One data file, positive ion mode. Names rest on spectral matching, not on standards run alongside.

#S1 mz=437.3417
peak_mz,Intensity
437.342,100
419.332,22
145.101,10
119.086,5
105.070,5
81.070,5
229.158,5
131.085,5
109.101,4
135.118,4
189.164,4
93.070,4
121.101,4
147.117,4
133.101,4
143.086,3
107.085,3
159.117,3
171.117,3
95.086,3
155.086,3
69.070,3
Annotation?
Composition C30H45O2+; not identified further. tR 16.8 min.

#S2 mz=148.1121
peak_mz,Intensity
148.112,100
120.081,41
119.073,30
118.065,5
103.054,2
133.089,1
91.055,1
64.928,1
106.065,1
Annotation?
Assigned ions: 120.081 C8H10N+, 118.065 C8H8N+, 103.054 C8H7+. Composition C10H14N+; not identified further. tR 18.2 min.

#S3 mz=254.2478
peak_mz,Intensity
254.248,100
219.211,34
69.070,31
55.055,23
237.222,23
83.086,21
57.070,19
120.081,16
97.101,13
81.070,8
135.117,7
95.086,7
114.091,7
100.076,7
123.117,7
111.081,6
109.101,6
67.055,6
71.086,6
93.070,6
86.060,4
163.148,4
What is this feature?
Assigned ions: 237.222 C16H29O+, 219.211 C16H27+, 83.086 C6H11+, 69.070 C5H9+, 57.070 C4H9+, 55.055 C4H7+. Composition C16H32NO+; not identified further. tR 19.5 min.

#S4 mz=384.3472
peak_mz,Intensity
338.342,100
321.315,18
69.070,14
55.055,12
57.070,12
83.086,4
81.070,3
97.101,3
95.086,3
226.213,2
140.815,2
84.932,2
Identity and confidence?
Main product ions: 338.342 C22H44NO+, 69.070 C5H9+, 57.070 C4H9+, 55.055 C4H7+. C23H46NO3+; most likely C23H45NO3 as [M+H]+. No structure assigned. tR 20.6 min.

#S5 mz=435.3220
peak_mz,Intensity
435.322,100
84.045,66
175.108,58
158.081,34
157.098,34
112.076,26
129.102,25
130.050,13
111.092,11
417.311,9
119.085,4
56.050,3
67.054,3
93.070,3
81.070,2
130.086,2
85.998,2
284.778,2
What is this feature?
Fragments: 175.108 C7H15N2O3+, 84.045 C4H6NO+. C25H43N2O4+; most likely C25H42N2O4 as [M+H]+. No structure assigned. Class: Carboxylic acids and derivatives. tR 18.3 min.

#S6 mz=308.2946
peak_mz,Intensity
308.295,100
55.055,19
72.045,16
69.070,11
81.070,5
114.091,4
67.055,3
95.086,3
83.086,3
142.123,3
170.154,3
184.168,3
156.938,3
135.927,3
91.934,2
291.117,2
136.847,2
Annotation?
Peaks explained: 72.045 C3H6NO+, 55.055 C4H7+. Composition C20H38NO+; not identified further. tR 19.9 min.

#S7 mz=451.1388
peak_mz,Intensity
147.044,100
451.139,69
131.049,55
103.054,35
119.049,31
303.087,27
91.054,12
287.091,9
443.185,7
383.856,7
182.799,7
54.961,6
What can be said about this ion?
Main product ions: 303.087 C16H15O6+, 147.044 C9H7O2+, 131.049 C9H7O+, 119.049 C8H7O+, 103.054 C8H7+, 91.054 C7H7+. Composition C25H23O8+; not identified further. tR 16.3 min.

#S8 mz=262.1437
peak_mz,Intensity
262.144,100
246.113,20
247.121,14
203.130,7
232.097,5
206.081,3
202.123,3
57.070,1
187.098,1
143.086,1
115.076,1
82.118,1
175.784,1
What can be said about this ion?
Peaks explained: 246.113 C14H16NO3+, 232.097 C13H14NO3+. C15H20NO3+; most likely C15H19NO3 as [M+H]+. No structure assigned. Class: Benzoxazoles. tR 17.2 min.

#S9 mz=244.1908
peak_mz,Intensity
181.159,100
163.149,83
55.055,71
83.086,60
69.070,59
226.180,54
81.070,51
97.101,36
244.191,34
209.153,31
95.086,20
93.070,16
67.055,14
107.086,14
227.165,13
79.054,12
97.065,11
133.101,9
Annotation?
Fragment formulas: 181.159 C12H21O+, 163.149 C12H19+, 83.086 C6H11+, 55.055 C4H7+. Composition C13H26NO3+; not identified further. tR 20.6 min.
Ranked candidates for C13H25NO3 [M+H]+: 13-amino-13-oxotridecanoic acid, NC(=O)CCCCCCCCCCCC(=O)O (in silico): 0.11 | other: 0.89

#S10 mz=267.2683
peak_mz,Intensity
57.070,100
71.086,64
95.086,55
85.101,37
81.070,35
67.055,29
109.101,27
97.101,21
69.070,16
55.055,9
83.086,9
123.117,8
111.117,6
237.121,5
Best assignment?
Fragments: 95.086 C7H11+, 85.101 C6H13+, 81.070 C6H9+, 71.086 C5H11+, 67.055 C5H7+, 57.070 C4H9+. Composition C18H35O+; not identified further. Class: Fatty Acyls. tR 21.4 min.

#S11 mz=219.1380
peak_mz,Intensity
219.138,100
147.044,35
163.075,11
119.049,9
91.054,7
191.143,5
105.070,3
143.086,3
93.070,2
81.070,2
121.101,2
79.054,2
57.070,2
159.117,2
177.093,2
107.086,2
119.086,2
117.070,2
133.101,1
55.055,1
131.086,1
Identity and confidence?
Main product ions: 191.143 C13H19O+, 163.075 C10H11O2+, 147.044 C9H7O2+, 119.049 C8H7O+, 105.070 C8H9+, 91.054 C7H7+. Composition C14H19O2+; not identified further. tR 17.4 min.

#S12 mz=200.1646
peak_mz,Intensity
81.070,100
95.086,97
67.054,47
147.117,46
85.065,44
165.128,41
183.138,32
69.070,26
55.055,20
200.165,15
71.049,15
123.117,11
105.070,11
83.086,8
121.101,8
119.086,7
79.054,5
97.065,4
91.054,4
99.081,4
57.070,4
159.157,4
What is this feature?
Assigned ions: 95.086 C7H11+, 81.070 C6H9+. Composition C11H22NO2+; not identified further. tR 19.6 min.

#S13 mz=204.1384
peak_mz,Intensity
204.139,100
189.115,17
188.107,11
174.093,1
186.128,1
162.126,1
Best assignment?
Fragments: 188.107 C12H14NO+, 186.128 C13H16N+. C13H18NO+; most likely C13H17NO as [M+H]+. No structure assigned. tR 18.4 min.

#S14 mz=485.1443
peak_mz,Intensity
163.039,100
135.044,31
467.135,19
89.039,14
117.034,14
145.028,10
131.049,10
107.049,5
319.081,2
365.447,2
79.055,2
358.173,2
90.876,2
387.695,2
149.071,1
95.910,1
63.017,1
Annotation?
Main product ions: 467.135 C25H23O9+, 163.039 C9H7O3+, 135.044 C8H7O2+, 89.039 C7H5+. Composition C25H25O10+; not identified further. Class: Organooxygen compounds. tR 16.1 min.

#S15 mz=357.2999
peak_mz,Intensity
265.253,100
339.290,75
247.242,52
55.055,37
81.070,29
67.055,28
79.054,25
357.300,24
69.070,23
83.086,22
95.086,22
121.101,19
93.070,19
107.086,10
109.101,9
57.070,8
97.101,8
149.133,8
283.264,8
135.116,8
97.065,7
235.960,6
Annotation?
Peaks explained: 339.290 C21H39O3+, 265.253 C18H33O+, 247.242 C18H31+, 81.070 C6H9+, 67.055 C5H7+, 55.055 C4H7+. MG 18:1, C21H40O4, [M+H]+ (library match). Double-bond position and branching are not determined. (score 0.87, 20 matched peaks). tR 19.0 min.

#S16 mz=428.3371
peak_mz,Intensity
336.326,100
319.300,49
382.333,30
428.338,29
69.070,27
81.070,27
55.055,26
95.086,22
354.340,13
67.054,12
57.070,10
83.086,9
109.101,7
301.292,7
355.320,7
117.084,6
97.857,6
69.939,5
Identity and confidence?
Fragments: 336.326 C22H42NO+, 319.300 C22H39O+, 95.086 C7H11+, 81.070 C6H9+, 69.070 C5H9+, 55.055 C4H7+. Composition C24H46NO5+; not identified further. tR 19.1 min.

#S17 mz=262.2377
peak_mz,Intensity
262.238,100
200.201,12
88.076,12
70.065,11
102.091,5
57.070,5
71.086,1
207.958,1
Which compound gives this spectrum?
Assigned ions: 200.201 C12H26NO+, 88.076 C4H10NO+, 70.065 C4H8N+. Composition C14H32NO3+; not identified further. tR 14.9 min.

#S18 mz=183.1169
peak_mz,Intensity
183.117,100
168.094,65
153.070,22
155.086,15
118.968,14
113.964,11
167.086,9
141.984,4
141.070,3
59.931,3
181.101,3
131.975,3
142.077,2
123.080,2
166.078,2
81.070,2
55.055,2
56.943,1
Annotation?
Fragments: 167.086 C13H11+, 155.086 C12H11+, 153.070 C12H9+, 141.070 C11H9+. Composition C14H15+; not identified further. tR 16.7 min.

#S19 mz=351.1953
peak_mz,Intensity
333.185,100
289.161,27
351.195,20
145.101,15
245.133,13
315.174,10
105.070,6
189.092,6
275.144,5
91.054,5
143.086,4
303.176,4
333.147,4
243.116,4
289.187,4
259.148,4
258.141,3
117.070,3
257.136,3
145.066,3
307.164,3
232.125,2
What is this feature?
Fragment formulas: 333.185 C23H25O2+, 245.133 C19H17+, 145.101 C11H13+. Composition C23H27O3+; not identified further. tR 18.1 min.

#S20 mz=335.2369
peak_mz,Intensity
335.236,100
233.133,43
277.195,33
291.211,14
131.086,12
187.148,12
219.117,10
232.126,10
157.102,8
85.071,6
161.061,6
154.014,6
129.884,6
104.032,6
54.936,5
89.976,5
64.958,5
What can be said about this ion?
Tentative composition C24H31O+. tR 18.7 min.

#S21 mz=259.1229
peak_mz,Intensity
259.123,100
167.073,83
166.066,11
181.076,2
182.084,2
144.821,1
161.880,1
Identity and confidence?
C18H15N2+; most likely C18H14N2 as [M+H]+. No structure assigned. Class: Indoles and derivatives. tR 18.1 min.
Ranked candidates for C18H14N2 [M+H]+: N-phenylcarbazol-9-amine, c1ccc(Nn2c3ccccc3c3ccccc32)cc1: 0.39 | other: 0.61

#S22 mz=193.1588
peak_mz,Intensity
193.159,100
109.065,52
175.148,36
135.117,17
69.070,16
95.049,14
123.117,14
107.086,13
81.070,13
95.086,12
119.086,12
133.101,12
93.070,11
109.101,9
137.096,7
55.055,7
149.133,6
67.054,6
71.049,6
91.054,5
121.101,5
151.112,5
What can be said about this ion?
Fragments: 175.148 C13H19+, 109.065 C7H9O+. Composition C13H21O+; not identified further. tR 18.5 min.
Ranked candidates for C13H20O [M+H]+: Ionone, CC(=O)C=CC1C(C)=CCCC1(C)C: 0.39 | pseudoionone, CC(=O)C=CC=C(C)CCC=C(C)C: 0.10 | 7-methyl-4-propan-2-yl-1,3,3a,4,5,7a-hexahydroinden-2-one, CC1=CCC(C(C)C)C2CC(=O)CC12: 0.04 | other: 0.47

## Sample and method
Species: Camellia sinensis
Instrument: Thermo Q-Exactive Focus
Study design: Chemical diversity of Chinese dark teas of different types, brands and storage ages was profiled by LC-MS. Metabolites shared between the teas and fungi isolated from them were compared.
Material: dark tea leaves
Factory: Anhui Huangshan Qimen County Sunyi Shunan Tea Factory
Time: 2 years storage
Treatment: Keemum an tea
Project: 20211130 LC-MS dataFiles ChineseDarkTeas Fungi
